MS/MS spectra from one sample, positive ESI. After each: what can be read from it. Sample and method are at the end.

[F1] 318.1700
72.0808:18%[C4H10N+] 135.0445:100%[C8H7O2+] 136.0420:8% 137.0448:7% 143.0861:5%[C11H11+] 149.0603:9%[C9H9O2+] 154.1210:6% 159.0411:7% 171.0809:32%[C12H11O+] 172.0851:5%
173.0588:7%[C11H9O2+] 184.0742:10% 199.0755:6%[C13H11O2+] 201.0492:6% 201.0914:67%[C13H13O2+] 202.0927:10% 229.0841:9% 318.1690:26%[precursor]
Assignment: Ion formula C18H24NO4+; adduct and structure open. Confidence 0.97. It comes off at 323 s.

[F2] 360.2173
86.0961:32%[C5H12N+] 87.0985:3% 112.0735:5% 135.0434:100%[C8H7O2+] 136.0467:4% 165.0539:3% 169.0647:3% 173.0578:2% 184.0736:3% 187.0742:2%
197.0602:2% 199.0746:4%[C13H11O2+] 227.0706:5% 229.1209:3% 257.1174:4% 316.1540:4% 330.1703:20%[C19H24NO4+] 360.2163:18%[precursor]
Assignment: Ion formula C21H30NO4+; adduct and structure open. Likely class: Benzodioxoles. Confidence 1.00. It comes off at 321 s.

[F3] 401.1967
105.0702:8%[C8H9+] 118.0406:11%[C8H6O+•] 124.0523:5% 133.0640:28%[C9H9O+] 134.0702:5% 135.0795:5%[C9H11O+] 137.0595:4%[C8H9O2+] 150.0672:13%[C9H10O2+•] 151.0740:5% 161.0601:8%[C10H9O2+]
165.0905:26%[C10H13O2+] 166.0940:4% 184.0726:5% 192.0784:6% 193.0859:100%[C11H13O3+ (piece *Oc1c(OC)cc(CC=C)cc1OC)] 194.0885:11% 208.1094:23%[C12H16O3+•] 294.2780:5%
Assignment: [M+H-H2O]+, C23H30O7, C=CCc1cc(OC)c(OC(C)C(O)c2cc(OC)c(OC)c(OC)c2)c(OC)c1, 2-(4-Allyl-2,6-dimethoxyphenoxy)-1-(3,4,5-trimethoxyphenyl)-1-propanol [level 2]. It comes off at 400 s.

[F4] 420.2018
86.0942:8% 112.0741:11% 114.0644:9% 135.0441:65%[C8H7O2+] 136.0495:8% 149.0213:21% 151.0746:67%[C9H11O2+] 177.0899:8%[C11H13O2+] 181.0838:44% 184.0740:20%
188.0879:10% 189.0910:8%[C12H13O2+] 196.1360:9% 227.0690:27%[C14H11O3+] 268.1599:9% 330.1706:100%[C19H24NO4+] 331.1750:18% 370.1811:11%
Assignment: Ion formula C22H30NO7+; adduct and structure open. Confidence 0.95. It comes off at 298 s.

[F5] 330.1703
86.0962:9%[C5H12N+] 112.0759:8%[C6H10NO+] 131.0475:3% 135.0437:100%[C8H7O2+] 136.0474:7% 149.0227:5%[C8H5O3+] 149.0601:5%[C9H9O2+] 154.1232:7%[C9H16NO+] 168.1388:3% 169.0647:6%[C12H9O+]
175.0401:3% 182.1176:3% 199.0752:8%[C13H11O2+] 201.0547:5%[C12H9O3+] 217.0846:11%[C13H13O3+] 227.0709:10% 245.0800:7%[C14H13O4+] 330.1714:25%[precursor]
Assignment: Ion formula C19H24NO4+; adduct and structure open. Likely class: Benzodioxoles. Confidence 1.00. It comes off at 344 s.

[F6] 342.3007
81.0704:3% 86.0602:12%[C4H8NO+] 87.0444:4% 95.0845:3% 98.0593:7%[C5H8NO+] 109.1005:2% 124.0762:3% 124.9990:6% 184.0725:27% 238.2518:3%
256.2623:19%[C16H34NO+] 257.0797:3% 257.2663:4% 306.2806:5% 324.2902:100%[C20H38NO2+] 325.2918:15% 326.2966:2% 342.3004:21%[precursor]
Assignment: Ion formula C20H40NO3+; adduct and structure open. Confidence 0.97. It comes off at 412 s.

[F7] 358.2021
85.0282:8%[C4H5O2+] 86.0958:15%[C5H12N+] 105.0682:3% 112.0756:2% 131.0480:3% 133.0641:5%[C9H9O+] 135.0437:100%[C8H7O2+] 136.0474:9% 137.0479:3% 149.0262:3%
173.0559:3% 184.0733:8% 185.0590:3% 197.0947:3% 213.0892:5% 227.1048:4% 245.1185:3% 358.2007:32%[precursor]
Assignment: Ion formula C21H28NO4+; adduct and structure open. Likely class: Benzodioxoles. Confidence 1.00. It comes off at 378 s.

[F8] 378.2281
86.0965:98%[C5H12N+] 87.0993:5% 107.0862:10%[C8H11+] 112.0757:5%[C6H10NO+] 135.0435:100%[C8H7O2+] 136.0510:4% 154.1196:4% 161.0601:6%[C10H9O2+] 173.0610:8% 177.0558:5%
184.0722:7% 229.1217:7%[C15H17O2+] 239.1059:5% 257.1177:18% 258.1194:6% 275.1267:4%[C16H19O4+] 360.2171:84%[C21H30NO4+] 361.2227:17%
Assignment: Likely formula C21H31NO5 ([M+H]+, ion C21H32NO5+). Likely class: Benzodioxoles. Confidence 0.99. It comes off at 322 s.
Possible structures for C21H31NO5 [M+H]+ (probability): O=C(CCCCCCC(O)C(O)c1ccc2c(c1)OCO2)N1CCCCC1 (in silico) 0.19; other 0.81

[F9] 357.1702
103.0535:7%[C8H7+] 105.0708:12% 118.0402:20%[C8H6O+•] 124.0515:11%[C7H8O2+•] 131.0494:4%[C9H7O+] 133.0641:39%[C9H9O+] 134.0695:7% 135.0796:10%[C9H11O+] 147.0434:6%[C9H7O2+] 150.0673:20%[C9H10O2+•]
151.0749:8%[C9H11O2+] 161.0586:7%[C10H9O2+] 163.0744:4%[C10H11O2+] 164.0829:6% 165.0907:40%[C10H13O2+] 166.0927:5% 193.0855:100%[C11H13O3+ (piece *Oc1c(OC)cc(CC=C)cc1OC)] 194.0891:10%
Assignment: C21H26O6, seen as [M+H-H2O]+. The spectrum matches 4-[2-(2,6-dimethoxy-4-prop-2-enylphenoxy)-1-hydroxypropyl]-2-methoxyphenol, C=CCc1cc(OC)c(OC(C)C(O)c2ccc(O)c(OC)c2)c(OC)c1 (MSI level 2). It comes off at 372 s.

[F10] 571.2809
86.0963:2%[C5H12N+] 112.0750:3%[C6H10NO+] 124.9992:3% 135.0436:7%[C8H7O2+] 171.0442:2%[C11H7O2+] 173.0608:2% 184.0731:75% 185.0768:5% 201.0545:54%[C12H9O3+] 202.0577:7%
218.1175:2% 286.1437:100%[C17H20NO3+] 287.1476:18% 288.1515:2% 313.2743:2% 387.2872:2% 568.3421:1% 571.2787:3%[precursor]
Assignment: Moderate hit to Piperine, O=C(C=CC=Cc1ccc2c(c1)OCO2)N1CCCCC1; C17H19NO3 as [2M+H]+. The formula is firmer than the structure. Compound class: Alkaloids and derivatives. It comes off at 405 s.

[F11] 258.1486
103.0531:3% 107.0486:22%[C7H7O+] 115.0524:5% 117.0697:14%[C9H9+] 127.0533:3% 131.0007:3% 131.0492:17%[C9H7O+] 145.0637:31%[C10H9O+] 146.0681:2% 149.0103:5%
151.0968:8% 152.1065:6%[C9H14NO+] 155.0597:30% 167.0242:4% 173.0599:100%[C11H9O2+] 174.0633:6% 189.0542:10% 258.1476:15%[precursor]
Assignment: Ion formula C16H20NO2+; adduct and structure open. Confidence 1.00. It comes off at 314 s.

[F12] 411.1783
124.9987:2% 133.0636:4% 176.0458:5% 184.0742:12% 185.0776:1% 193.0859:1% 201.0522:10%[C10H10NaO3+] 202.0536:2% 203.0674:3% 213.0858:2%
216.0757:100%[C11H13NaO3+•] 217.0790:11% 234.0847:5% 290.2089:1% 364.3239:2% 411.1776:30%[precursor]
Assignment: Likely formula C22H28O6 ([M+Na]+, ion C22H28NaO6+). Confidence 0.96. It comes off at 398 s.
Possible structures for C22H28O6 [M+Na]+ (probability): C=CCc1cc(OC)c(OC(C)C(O)c2ccc(OC)c(OC)c2)c(OC)c1 0.30; C=CCc1cc(OC)c(OC(C)C(OC)c2ccc(O)c(OC)c2)c(OC)c1 0.19; other 0.51

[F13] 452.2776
86.0968:4%[C5H12N+] 104.1064:19%[C5H14NO+] 107.0848:3% 110.0720:6% 124.9990:17%[C2H6O4P+] 137.0423:3% 181.0258:4%[C5H10O5P+] 184.0735:100% 185.0711:3% 227.1159:3%
240.0974:3% 280.2660:5% 311.2571:28%[C19H35O3+] 312.2612:13% 390.2721:3% 415.3285:3%
Assignment: Ion formula C21H43NO7P+; adduct and structure open. Likely class: Glycerophospholipids. Confidence 0.99. It comes off at 395 s.

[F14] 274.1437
105.0338:1% 124.0754:21%[C7H10NO+] 125.0781:1% 131.0485:2% 135.0436:100%[C8H7O2+] 136.0469:9% 138.0901:2% 139.0984:5% 161.0600:2% 274.1437:18%[precursor]
Assignment: Ion formula C16H20NO3+; adduct and structure open. Likely class: Benzodioxoles. Confidence 1.00. It comes off at 331 s.

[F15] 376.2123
86.0963:11%[C5H12N+] 112.0754:6%[C6H10NO+] 135.0435:100%[C8H7O2+] 136.0468:9% 147.0445:2% 168.1373:3% 169.0649:5%[C12H9O+] 173.0577:2% 185.0624:2% 187.0741:2%
197.0593:2% 199.0751:11%[C13H11O2+] 201.0514:2% 201.0900:2% 227.0699:15% 228.0712:2% 330.1699:59%[C19H24NO4+] 331.1713:10%
Assignment: Likely formula C21H29NO5 ([M+H]+, ion C21H30NO5+). Likely class: Benzodioxoles. Confidence 0.98. It comes off at 344 s.

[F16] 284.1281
112.0758:4%[C6H10NO+] 125.0000:4% 135.0437:6%[C8H7O2+] 143.0491:6%[C10H7O+] 171.0475:4% 199.0396:100%[C12H7O3+] 200.0470:8% 201.0519:17% 226.1219:4% 256.1332:7%[C16H18NO2+]
284.1314:17%
Assignment: Ion formula C17H18NO3+; adduct and structure open. Likely class: Benzodioxoles. Confidence 0.98. It comes off at 343 s.

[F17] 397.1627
135.0435:1% 176.0453:3% 184.0731:3% 193.0830:2% 201.0524:12%[C10H10NaO3+] 202.0556:1% 203.0678:2%[C10H12NaO3+] 213.0884:1%[C12H14NaO2+] 216.0756:100%[C11H13NaO3+•] 217.0797:14%
218.0831:1% 234.0855:4% 272.0573:2% 348.3241:2% 349.3281:2% 397.1629:32%[precursor]
Assignment: 4-[2-(2,6-dimethoxy-4-prop-2-enylphenoxy)-1-hydroxypropyl]-2-methoxyphenol, C21H26O6, [M+Na]+, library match (level 2). SMILES C=CCc1cc(OC)c(OC(C)C(O)c2ccc(O)c(OC)c2)c(OC)c1. It comes off at 372 s.

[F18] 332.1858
79.0548:6%[C6H7+] 86.0959:51%[C5H12N+] 87.0988:5% 97.0641:5%[C6H9O+] 125.0587:8%[C7H9O2+] 135.0435:100%[C8H7O2+] 136.0468:6% 143.0859:6%[C11H11+] 149.0589:11%[C9H9O2+] 168.1382:4%[C10H18NO+]
171.0798:28%[C12H11O+] 173.0583:6% 201.0553:7% 201.0908:71%[C13H13O2+] 202.0947:12% 211.0773:5% 229.0855:21%[C14H13O3+] 332.1866:39%[precursor]
Assignment: Ion formula C19H26NO4+; adduct and structure open. Likely class: Benzodioxoles. Confidence 0.99. It comes off at 347 s.

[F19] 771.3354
216.0757:12%[C11H13NaO3+•] 217.0815:3% 397.1627:100% 398.1659:24% 399.1696:3%
Assignment: Ion formula C42H52NaO12+; adduct and structure open. Confidence 0.94. It comes off at 372 s.

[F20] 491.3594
104.1075:5% 110.0707:89%[C5H8N3+] 111.0718:7% 137.0461:6% 152.0818:42%[C7H10N3O+] 153.0845:5% 156.0763:100%[C6H10N3O2+] 157.0790:7% 164.0816:13%[C8H10N3O+] 180.0768:16%[C8H10N3O2+]
184.0733:59% 198.0859:32% 210.0862:24%[C9H12N3O3+] 294.2794:22%[C19H36NO+] 295.2813:5% 354.2996:11%[C21H40NO3+] 445.3530:6% 491.3587:25%[precursor]
Assignment: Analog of *NCCC(=O)NC(Cc1cnc[nH]1)C(=O)O with * = one 18:1 alkyl chain; mass difference +13.9793, +O -H2. Likely C27H46N4O4, observed as [M+H]+. Probably CH2 oxidized to a carbonyl; the site is not known. Treat the relationship as a lead only. It comes off at 377 s.

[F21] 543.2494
135.0438:5%[C8H7O2+] 184.0730:5% 201.0543:30%[C12H9O3+] 202.0571:4% 216.0748:1% 272.1283:100%[C16H18NO3+] 273.1308:18% 274.1346:2%
Assignment: Ion formula C32H35N2O6+; adduct and structure open. Likely class: Benzodioxoles. Confidence 1.00. It comes off at 338 s.

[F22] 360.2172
86.0963:69%[C5H12N+] 87.0983:4% 95.0880:2% 107.0844:4% 112.0753:2% 125.0002:3% 131.0478:3% 135.0436:100%[C8H7O2+] 136.0454:7% 161.0587:3%
173.0582:4% 184.0725:5% 199.1131:5% 229.1218:9%[C15H17O2+] 239.1075:3% 257.1187:4% 275.1305:2% 360.2172:52%[precursor]
Assignment: Ion formula C21H30NO4+; adduct and structure open. Likely class: Benzodioxoles. Confidence 1.00. It comes off at 385 s.

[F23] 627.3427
86.0964:1% 112.0751:5%[C6H10NO+] 131.0483:4%[C9H7O+] 161.0595:9%[C10H9O2+] 201.0914:2% 227.0703:7%[C14H11O3+] 229.0844:1% 312.1594:12%[C19H22NO3+] 313.1621:3% 314.1750:100%[C19H24NO3+]
315.1786:20% 316.1813:2%
Assignment: Ion formula C38H47N2O6+; adduct and structure open. Confidence 0.94. It comes off at 390 s.

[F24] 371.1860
103.0528:4% 105.0693:16%[C8H9+] 118.0407:17%[C8H6O+•] 124.0510:10%[C7H8O2+•] 133.0642:38%[C9H9O+] 134.0704:9% 135.0437:7%[C8H7O2+] 135.0800:10%[C9H11O+] 146.0740:4% 150.0672:26%[C9H10O2+•]
151.0741:8%[C9H11O2+] 161.0595:10%[C10H9O2+] 163.0747:10%[C10H11O2+] 165.0907:43%[C10H13O2+] 178.0984:17%[C11H14O2+•] 184.0726:11% 193.0860:100%[C11H13O3+] 194.0887:7%
Assignment: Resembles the [M+H-H2O]+ spectrum of 2-(4-Allyl-2,6-dimethoxyphenoxy)-1-(3,4,5-trimethoxyphenyl)-1-propanol (C=CCc1cc(OC)c(OC(C)C(O)c2cc(OC)c(OC)c(OC)c2)c(OC)c1, m/z 401.1959); the precursor differs by -CH2O. Ion formula C22H27O5+. It comes off at 417 s.

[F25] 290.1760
86.0953:1% 98.0596:1% 112.0778:2% 122.0361:4% 135.0445:2% 137.0591:100%[C8H9O2+] 138.0633:6% 138.0907:22%[C8H12NO+] 139.0939:2% 152.1085:2%
153.1169:3% 154.1222:7%[C9H16NO+] 163.0771:2% 290.1757:24%[precursor]
Assignment: Ion formula C17H24NO3+; adduct and structure open. Confidence 0.99. It comes off at 310 s.

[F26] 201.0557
89.0377:1% 103.0557:2% 115.0537:100%[C9H7+] 116.0561:8% 117.0677:3% 131.0481:2% 135.0441:2% 143.0486:36%[C10H7O+] 144.0520:3% 155.0604:2%
159.0409:3% 171.0449:11% 172.0487:1% 173.0589:4% 201.0545:18%[precursor]
Assignment: Ion formula C12H9O3+; adduct and structure open. Likely class: Benzodioxoles. Confidence 1.00. It comes off at 366 s.
Possible structures (probability): Piperic Acid, O=C(O)C=CC=Cc1ccc2c(c1)OCO2 as [M+H-H2O]+ 0.30; 4-(1,3-benzodioxol-5-ylmethylidene)cyclobut-2-en-1-one, O=C1C=CC1=Cc1ccc2c(c1)OCO2 as [M+H]+ 0.03; other 0.67

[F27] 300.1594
98.0593:4% 103.0536:29%[C8H7+] 124.0749:14%[C7H10NO+] 131.0490:100%[C9H7O+] 132.0524:9% 135.0462:6% 139.0986:3% 141.0695:50%[C11H9+] 142.0733:7% 159.0435:4%
161.0596:23%[C10H9O2+] 169.0647:66%[C12H9O+] 170.0677:7% 197.0594:17%[C13H9O2+] 199.0748:12%[C13H11O2+] 227.0706:24%[C14H11O3+] 228.0750:4% 300.1612:5%[precursor]
Assignment: Likely formula C18H21NO3 ([M+H]+, ion C18H22NO3+). Likely class: Benzodioxoles. Confidence 0.98. It comes off at 365 s.
Possible structures for C18H21NO3 [M+H]+ (probability): CC(C)CNC(=O)C=CC=CC=Cc1ccc2c(c1)OCO2 (in silico) 0.19; other 0.81

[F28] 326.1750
98.0595:40%[C5H8NO+] 99.0629:3% 103.0534:18%[C8H7+] 124.0752:5%[C7H10NO+] 131.0488:100%[C9H7O+] 132.0508:7% 135.0425:3% 136.0754:3% 137.0832:2% 150.0908:30%[C9H12NO+]
151.0945:4% 161.0597:27%[C10H9O2+] 162.0631:3% 164.1059:4% 165.1144:58%[C10H15NO+•] 166.1165:6% 227.1063:2% 326.1758:18%[precursor]
Assignment: Ion formula C20H24NO3+; adduct and structure open. Likely class: Benzodioxoles. Confidence 1.00. It comes off at 397 s.

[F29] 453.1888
105.0696:3%[C8H9+] 118.0410:4% 124.0515:3% 133.0643:11%[C9H9O+] 134.0689:2% 135.0794:3%[C9H11O+] 150.0673:6% 151.0735:3% 161.0583:4% 165.0907:17%[C10H13O2+]
166.0940:2% 178.0989:5% 184.0735:4% 193.0858:100%[C11H13O3+] 194.0894:14% 195.0918:2% 313.2744:3% 393.1687:4%[C24H25O5+]
Assignment: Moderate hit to 2-(4-Allyl-2,6-dimethoxyphenoxy)-1-(3,4-dimethoxyphenyl)propyl acetate, C=CCc1cc(OC)c(OC(C)C(OC(C)=O)c2ccc(OC)c(OC)c2)c(OC)c1; C24H30O7 as [M+Na]+. The formula is firmer than the structure. It comes off at 416 s.

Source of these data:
Source given for the study: food metagenome
Acquired on: maXis
Extract: ethanol-water (19:1)
Material: Egg_omelet_or_scrambled_egg_with_meat_made_without_fat
Method: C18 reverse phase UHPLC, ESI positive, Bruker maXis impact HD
Setting: solid material, frozen
Dataset: GFOP - Food - Beverage - Data set 1
Tags: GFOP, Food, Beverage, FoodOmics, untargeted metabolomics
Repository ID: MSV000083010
